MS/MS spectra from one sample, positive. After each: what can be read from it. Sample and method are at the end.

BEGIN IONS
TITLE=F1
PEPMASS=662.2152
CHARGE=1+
71.0136 22 C3H3O2+
83.0495 24 C5H7O+
85.0289 40 C4H5O2+
97.0654 10 C6H9O+
111.0444 35 C6H7O2+
113.0236 8 C5H5O3+
113.0598 10 C6H9O2+
117.0186 13 C4H5O4+
129.0548 29 C6H9O3+
139.0390 8 C7H7O3+
141.0184 11 C6H5O4+
143.0702 14 C7H11O3+
147.0654 11 C6H11O4+
157.0495 38 C7H9O4+
171.0651 100 C8H11O4+
189.0759 19 C8H13O5+
241.0703 19 C11H13O6+
251.0556 9 C12H11O6+
259.0807 36 C11H15O7+
269.0655 17 C12H13O7+
287.0764 28 C12H15O8+
305.0866 46 C12H17O9+
END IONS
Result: Ion C24H40NO20+, likely [M+NH4]+ of C24H36O20; structure open. (p = 0.93). Eluted at 112 s.

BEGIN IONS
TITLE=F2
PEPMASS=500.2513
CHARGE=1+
302.1760 4
320.1854 100 C18H26NO4+
338.1959 55 C18H28NO5+
500.2489 75 C24H38NO10+ (precursor)
END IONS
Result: Ion C24H38NO10+, likely [M+H]+ of C24H37NO10; structure open. (p = 0.94). Eluted at 116 s.

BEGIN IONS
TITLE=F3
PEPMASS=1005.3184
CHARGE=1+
85.0288 11 C4H5O2+
107.0494 17 C7H7O+
127.0393 6 C6H7O3+
199.0756 4 C13H11O2+
215.0704 17 C13H11O3+
229.0857 27 C14H13O3+
239.0698 4
371.0919 6 C23H15O5+
453.1318 6 C28H21O6+
463.1192 5 C29H19O6+
465.1338 12 C29H21O6+
475.1183 4 C30H19O6+
481.1288 7 C29H21O7+
493.1284 25 C30H21O7+
569.1582 7 C36H25O7+
575.1723 10 C35H27O8+
587.1694 100 C36H27O8+
611.1730 5 C38H27O8+
681.2117 41 C42H33O9+
745.8461 5
749.2214 13 C42H37O13+
843.2663 6 C48H43O14+
END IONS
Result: Ion C54H53O19+, likely [M+H]+ of C54H52O19; structure open. (p = 0.96). Eluted at 117 s.

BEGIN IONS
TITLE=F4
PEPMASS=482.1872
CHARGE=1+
57.0345 7 C3H5O+
73.0291 31 C3H5O2+
85.0292 10 C4H5O2+
97.0292 15 C5H5O2+
115.0393 21 C5H7O3+
127.0398 5 C6H7O3+
139.0391 11 C7H7O3+
144.0654 5
171.0651 100 C8H11O4+
213.8312 5
249.0732 5
267.0885 5
269.1312 5
314.1277 5
334.1187 5
336.2269 7
407.3654 5
482.1913 33 C19H32NO13+ (precursor)
END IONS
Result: Ion formula C19H32NO13+; adduct and structure open. (p = 1.00). Eluted at 118 s.

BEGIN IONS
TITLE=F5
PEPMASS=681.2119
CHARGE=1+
107.0495 100 C7H7O+
123.0445 7 C7H7O2+
199.0751 15 C13H11O2+
215.0701 59 C13H11O3+
227.0699 13 C14H11O3+
229.0858 40 C14H13O3+
239.0701 15 C15H11O3+
251.0700 8 C16H11O3+
347.0917 7 C21H15O5+
359.0910 14 C22H15O5+
371.0884 20
451.1153 6
463.1169 17 C29H19O6+
465.1336 22 C29H21O6+
475.1196 15 C30H19O6+
477.1310 9
481.1273 18 C29H21O7+
493.1288 54 C30H21O7+
569.1586 26 C36H25O7+
575.1676 21 C35H27O8+
587.1695 100 C36H27O8+ (loss of C6H6O)
681.2131 12 C42H33O9+ (precursor)
END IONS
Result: Ion formula C42H33O9+; adduct and structure open. (p = 1.00) Possibly an in-source product of F3. Eluted at 118 s.

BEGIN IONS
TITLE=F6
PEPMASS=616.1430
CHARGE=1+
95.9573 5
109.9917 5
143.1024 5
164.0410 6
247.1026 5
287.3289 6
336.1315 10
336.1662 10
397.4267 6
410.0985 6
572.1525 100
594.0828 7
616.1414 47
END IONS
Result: Not annotated. Eluted at 125 s.

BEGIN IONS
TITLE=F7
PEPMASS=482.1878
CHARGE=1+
57.0343 6 C3H5O+
61.0291 3
69.0341 4
73.0291 24 C3H5O2+
85.0289 10 C4H5O2+
97.0288 18 C5H5O2+
115.0392 24 C5H7O3+
127.0390 8 C6H7O3+
133.0496 6 C5H9O4+
139.0389 13 C7H7O3+
144.0659 3
145.0496 8 C6H9O4+
162.0759 3
171.0652 100 C8H11O4+
180.0863 3
183.0651 3
195.0658 4
207.0654 4
213.0758 3
237.0762 3
249.0757 7 C13H13O5+
267.0865 7
END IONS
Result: Ion C19H32NO13+, likely [M+NH4]+ of C19H28O13; structure open. (p = 0.98). Eluted at 157 s.
Candidates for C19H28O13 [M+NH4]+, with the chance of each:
- 0.15 COc1cc(OC2OC(COC3OCC(O)C(O)C3O)C(O)C(O)C2O)cc(OC)c1O (in silico)
- 0.08 COc1cc(O)cc(OC)c1OC1OC(COC2OCC(O)C(O)C2O)C(O)C(O)C1O
- 0.77 something else

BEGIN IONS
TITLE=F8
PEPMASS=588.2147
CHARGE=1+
71.0499 29 C4H7O+
83.0498 14 C5H7O+
85.0290 98 C4H5O2+
111.0439 9 C6H7O2+
127.0390 69 C6H7O3+
129.0550 18 C6H9O3+
129.1449 6
141.0190 8 C6H5O4+
183.0288 13 C8H7O5+
201.0393 66 C8H9O6+
239.0907 11 C12H15O5+
261.0598 100 C10H13O8+
280.7146 7
311.0761 21 C14H15O8+
352.1444 8
544.8809 7
578.9098 8
END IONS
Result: Ion C22H38NO17+, likely [M+NH4]+ of C22H34O17; structure open. (p = 0.98). Eluted at 165 s.

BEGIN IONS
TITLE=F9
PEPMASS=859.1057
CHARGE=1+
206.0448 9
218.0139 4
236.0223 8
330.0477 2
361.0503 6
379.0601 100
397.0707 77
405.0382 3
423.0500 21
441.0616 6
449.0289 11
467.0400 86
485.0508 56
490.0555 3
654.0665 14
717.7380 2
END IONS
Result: Unknown. Eluted at 180 s.

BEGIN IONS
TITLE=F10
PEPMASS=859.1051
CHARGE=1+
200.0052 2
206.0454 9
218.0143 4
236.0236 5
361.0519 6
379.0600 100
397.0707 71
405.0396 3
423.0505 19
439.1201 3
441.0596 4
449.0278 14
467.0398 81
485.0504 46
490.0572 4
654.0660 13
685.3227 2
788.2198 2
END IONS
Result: Unknown. Eluted at 184 s.

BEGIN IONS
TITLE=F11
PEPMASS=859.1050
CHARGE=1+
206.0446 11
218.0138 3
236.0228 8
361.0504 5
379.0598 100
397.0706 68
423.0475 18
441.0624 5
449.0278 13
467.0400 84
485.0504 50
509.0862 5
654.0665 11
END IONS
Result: Unassigned. Eluted at 185 s.

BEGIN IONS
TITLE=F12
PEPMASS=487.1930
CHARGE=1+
81.0341 7 C5H5O+
99.0444 3
191.0815 46 C10H11N2O2+
307.1288 51 C15H19N2O5+
325.1393 100 C15H21N2O6+
END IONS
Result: Ion formula C21H31N2O11+; adduct and structure open. (p = 0.94). Eluted at 192 s.

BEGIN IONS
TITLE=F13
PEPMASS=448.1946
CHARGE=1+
72.0339 1
110.9423 2
114.0404 2
206.0451 3 C10H8NO4+
233.1540 3
259.1189 38
284.1168 2
301.1405 13
302.1242 19 C14H16N5O3+
319.1526 4 C14H19N6O3+
402.0963 3
406.1726 12 C18H24N5O6+ (loss of CH2N2)
430.0935 3
442.2707 2
448.1942 100 C19H26N7O6+ (precursor)
END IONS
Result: Ion C19H26N7O6+, likely [M+H]+ of C19H25N7O6; structure open. Class: Carboxylic acids and derivatives. (p = 0.94). Eluted at 195 s.
Candidates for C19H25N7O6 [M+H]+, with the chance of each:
- 0.56 NC1=NC2NCC(CNc3ccc(C(=O)NC(CCC(=O)O)C(=O)O)cc3)NC2C(=O)N1
- 0.44 something else

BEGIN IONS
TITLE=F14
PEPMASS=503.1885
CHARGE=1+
81.0342 6 C5H5O+
83.0472 4
85.0292 9 C4H5O2+
91.0328 5
99.0448 5 C5H7O2+
127.0390 6 C6H7O3+
207.0764 47 C10H11N2O3+
216.9063 4
233.2479 5
305.1129 6 C15H17N2O5+
323.1235 56 C15H19N2O6+
336.0134 7
336.0485 9
341.1343 100 C15H21N2O7+
END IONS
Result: Ion C21H31N2O12+, likely [M+H]+ of C21H30N2O12; structure open. (p = 0.93). Eluted at 198 s.

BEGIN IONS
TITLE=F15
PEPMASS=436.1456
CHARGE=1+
69.0342 8 C4H5O+
85.0290 64 C4H5O2+
87.0082 10 C3H3O3+
97.0289 22 C5H5O2+
99.0443 9 C5H7O2+
105.0186 36 C3H5O4+
108.0448 10
109.0285 23 C6H5O2+
127.0391 73 C6H7O3+
139.0391 16 C7H7O3+
145.0498 38 C6H9O4+
147.0288 12 C5H7O5+
159.0288 30 C6H7O5+
171.0651 100 C8H11O4+
189.0397 8 C7H9O6+
195.0650 40 C10H11O4+
213.0763 28 C10H13O5+
231.0493 17 C9H11O7+
237.0760 24 C12H13O5+
261.0760 14 C14H13O5+
274.1262 9
279.0861 23 C14H15O6+
END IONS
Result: Ion formula C17H26NO12+; adduct and structure open. (p = 0.99). Eluted at 200 s.

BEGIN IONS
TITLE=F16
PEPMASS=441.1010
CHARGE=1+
154.1963 2
166.9360 1
169.0387 1
192.0391 11 C8H9NaO4+•
193.0473 15 C8H10NaO4+
227.0518 3 C8H12NaO6+
271.0420 5 C9H12NaO8+
281.9228 2
336.1345 2
355.1011 7 C14H20NaO9+ (loss of C3H2O3)
366.0936 2
397.1102 54 C16H22NaO10+ (loss of CO2)
441.0999 100 C17H22NaO12+ (precursor)
END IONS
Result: Ion C17H22NaO12+, likely [M+Na]+ of C17H22O12; structure open. (p = 0.99). Eluted at 200 s.
Candidates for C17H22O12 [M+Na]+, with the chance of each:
- 0.13 COc1cc(O)cc(OC)c1OC1OC(COC(=O)CC(=O)O)C(O)C(O)C1O (in silico)
- 0.11 COc1cc(OC2OC(COC(=O)CC(=O)O)C(O)C(O)C2O)cc(OC)c1O (in silico)
- 0.76 something else

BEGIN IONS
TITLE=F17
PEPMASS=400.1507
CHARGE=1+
119.0731 6
252.1022 3
254.1183 6 C16H16NO2+
269.1286 26 C16H17N2O2+
281.1292 3
298.1072 11 C17H16NO4+
309.1233 30 C18H17N2O3+ (loss of C2H5NO3)
315.1339 100 C17H19N2O4+ (loss of C3H3NO2)
327.1329 5 C18H19N2O4+ (loss of C2H3NO2)
337.1182 23 C19H17N2O4+ (loss of CH5NO2)
355.1287 71 C19H19N2O5+ (loss of CH3NO)
365.1127 4
372.1563 5 C19H22N3O5+ (loss of CO)
383.1234 24 C20H19N2O6+ (loss of NH3)
400.1504 14 C20H22N3O6+ (precursor)
END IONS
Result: Ion C20H22N3O6+, likely [M+H]+ of C20H21N3O6; structure open. Class: Carboxylic acids and derivatives. (p = 0.94). Eluted at 204 s.
Candidates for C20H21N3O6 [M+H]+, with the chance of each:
- 0.12 NC1Cc2ccc(O)c(c2)Oc2ccc(cc2)CC(C(=O)O)NC(=O)CNC1=O (in silico)
- 0.88 something else

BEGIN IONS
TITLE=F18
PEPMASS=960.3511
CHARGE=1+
82.8722 5
85.0291 9 C4H5O2+
107.0498 12 C7H7O+
116.9410 4
121.0659 6 C8H9O+
145.0491 7 C6H9O4+
160.1468 4
227.0705 24 C14H11O3+
229.0854 30 C14H13O3+
247.2415 5 C18H31+
257.0798 6 C15H13O4+
333.1136 9 C21H17O4+
336.1291 5 C13H22NO9+
336.1627 6
363.1230 15 C22H19O5+
457.1652 100 C28H25O6+
481.1638 6 C30H25O6+
499.1807 6 C23H31O12+
523.1767 8
619.2175 7 C34H35O11+
635.7617 5
745.8887 8
END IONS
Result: Ion C46H58NO21+, likely [M+NH4]+ of C46H54O21; structure open. (p = 0.98). Eluted at 205 s.

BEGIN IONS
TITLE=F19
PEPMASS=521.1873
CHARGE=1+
85.0290 15 C4H5O2+
127.0394 6 C6H7O3+
197.0810 21 C10H13O4+
203.0708 7 C12H11O3+
209.0809 42 C11H13O4+
221.0807 56 C12H13O4+
233.0812 5 C13H13O4+
239.0915 100 C12H15O5+
259.0965 6 C15H15O4+
263.0915 99 C14H15O5+
275.0912 65 C15H15O5+
275.1194 5
287.0912 37
293.1015 15 C15H17O6+
305.1021 37
317.1005 6
323.1123 39 C16H19O7+
329.1028 5
341.1248 25 C16H21O8+
353.1245 5 C17H21O8+
359.1359 10 C16H23O9+
371.1132 6 C20H19O7+
END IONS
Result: Ion C22H33O14+, likely [M+H]+ of C22H32O14; structure open. (p = 0.99). Eluted at 214 s.

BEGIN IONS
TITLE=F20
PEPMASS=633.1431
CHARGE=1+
68.0958 2
104.0192 2
386.8627 2
393.0562 4
423.0714 5 C20H16NaO9+
495.0903 24
507.0889 5
513.0994 26 C23H22NaO12+
519.0886 3
525.1006 28
537.1019 6
543.1109 18
579.1110 12
597.1219 29
615.0305 5
615.1317 100 C27H28NaO15+ (loss of H2O)
633.1423 66 C27H30NaO16+ (precursor)
END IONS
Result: Luteolin 6-C-glucoside 8-C-arabinoside, O=c1cc(-c2ccc(O)c(O)c2)oc2c(C3OC(CO)C(O)C(O)C3O)c(O)c(C3OC(CO)C(O)C(O)C3O)c(O)c12 or a close isomer (C27H30O16, [M+Na]+). Class: Flavonoids. (p = 0.91). Eluted at 215 s.
Candidates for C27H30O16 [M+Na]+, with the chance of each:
- 0.29 Luteolin 6-C-glucoside 8-C-arabinoside, O=c1cc(-c2ccc(O)c(O)c2)oc2c(C3OC(CO)C(O)C(O)C3O)c(O)c(C3OC(CO)C(O)C(O)C3O)c(O)c12
- 0.71 something else

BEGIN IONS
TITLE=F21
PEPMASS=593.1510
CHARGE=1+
311.0565 15 C17H11O6+
323.0544 18 C18H11O6+
341.0657 64 C18H13O7+
365.0644 34 C20H13O7+
377.0664 15
395.0759 100 C21H15O8+
407.0775 36
419.0766 32
425.0872 61 C22H17O9+
437.0863 41
443.0980 66 C22H19O10+
455.0980 37 C23H19O10+
461.0921 15 C18H21O14+
473.1082 97 C23H21O11+
479.0969 21 C25H19O10+
497.1075 74 C25H21O11+ (loss of C2H8O4)
515.1194 31 C25H23O12+ (loss of C2H6O3)
527.1188 27 C26H23O12+ (loss of CH6O3)
539.1178 35 C27H23O12+ (loss of 3 H2O)
557.1287 28 C27H25O13+ (loss of 2 H2O)
575.1406 28 C27H27O14+ (loss of H2O)
593.1485 19 C27H29O15+ (precursor)
END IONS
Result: Ion C27H29O15+, likely [M+H]+ of C27H28O15; structure open. (p = 0.92). Eluted at 215 s.

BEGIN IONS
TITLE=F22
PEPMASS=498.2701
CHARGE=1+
70.0659 23 C4H8N+
108.0654 2 C3H10NO3+
123.0811 2 C8H11O+
123.8733 2
127.0390 2 C6H7O3+
128.0705 2 C6H10NO2+
130.0863 7 C6H12NO2+
147.1164 2 C11H15+
161.1333 3 C12H17+
189.1273 7 C13H17O+
207.1383 7 C13H19O2+
240.2488 2
256.1172 5 C12H18NO5+
274.1281 20 C12H20NO6+
277.9901 2
292.1395 16 C12H22NO7+
336.1273 3
355.8745 2
418.3349 2
480.2602 10 C25H38NO8+ (loss of H2O)
498.2706 100 C25H40NO9+ (precursor)
END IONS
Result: Tentative composition C25H40NO9+. Another ion of the same compound would help confirm this. (p = 0.60). Eluted at 221 s.

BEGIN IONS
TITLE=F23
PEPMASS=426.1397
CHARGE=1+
85.0289 3
97.0288 3
127.0396 3
177.0547 8 C10H9O3+
178.0498 11 C9H8NO3+
206.0448 100 C10H8NO4+
264.1230 16 C14H18NO4+
332.0763 44 C16H14NO7+ (loss of C3H10O3)
350.0867 15 C16H16NO8+ (loss of C3H8O2)
426.1375 20 C19H24NO10+ (precursor)
END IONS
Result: Tentative composition C19H24NO10+. (p = 0.77). Eluted at 222 s.

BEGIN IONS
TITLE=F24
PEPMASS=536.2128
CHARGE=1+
86.0606 3
107.0494 11 C7H7O+
132.0656 49 C5H10NO3+
137.0597 16 C8H9O2+
208.0968 2
243.1015 100 C15H15O3+
245.1172 6 C15H17O3+
374.1595 8 C20H24NO6+
405.1537 2
536.2129 4 C26H34NO11+ (precursor)
END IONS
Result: Ion C26H34NO11+, likely [M+H]+ of C26H33NO11; structure open. (p = 0.92). Eluted at 226 s.

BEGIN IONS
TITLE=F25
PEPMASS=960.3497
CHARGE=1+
85.0290 12 C4H5O2+
97.0292 4
107.0495 11 C7H7O+
121.0652 5 C8H9O+
127.0392 5 C6H7O3+
145.0501 6 C6H9O4+
215.0708 3
227.0701 20 C14H11O3+
229.0858 31 C14H13O3+
239.0707 4 C15H11O3+
241.0866 6 C15H13O3+
243.0657 5 C14H11O4+
257.0811 7 C15H13O4+
333.1127 11 C21H17O4+
363.1222 15 C22H19O5+
439.1566 3
457.1642 100 C28H25O6+
481.1648 7 C30H25O6+
499.1727 3
523.1760 5
619.2195 5 C34H35O11+
805.6776 2
END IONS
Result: Ion C46H58NO21+, likely [M+NH4]+ of C46H54O21; structure open. (p = 0.99). Eluted at 226 s.

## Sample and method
Organism or sample type: Welwitschia mirabilis
MS platform: Orbitrap Fusion
Setting: botanical garden, adult live plants
Material: leaf
Dataset: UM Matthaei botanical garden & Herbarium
Tags: Plant peptides
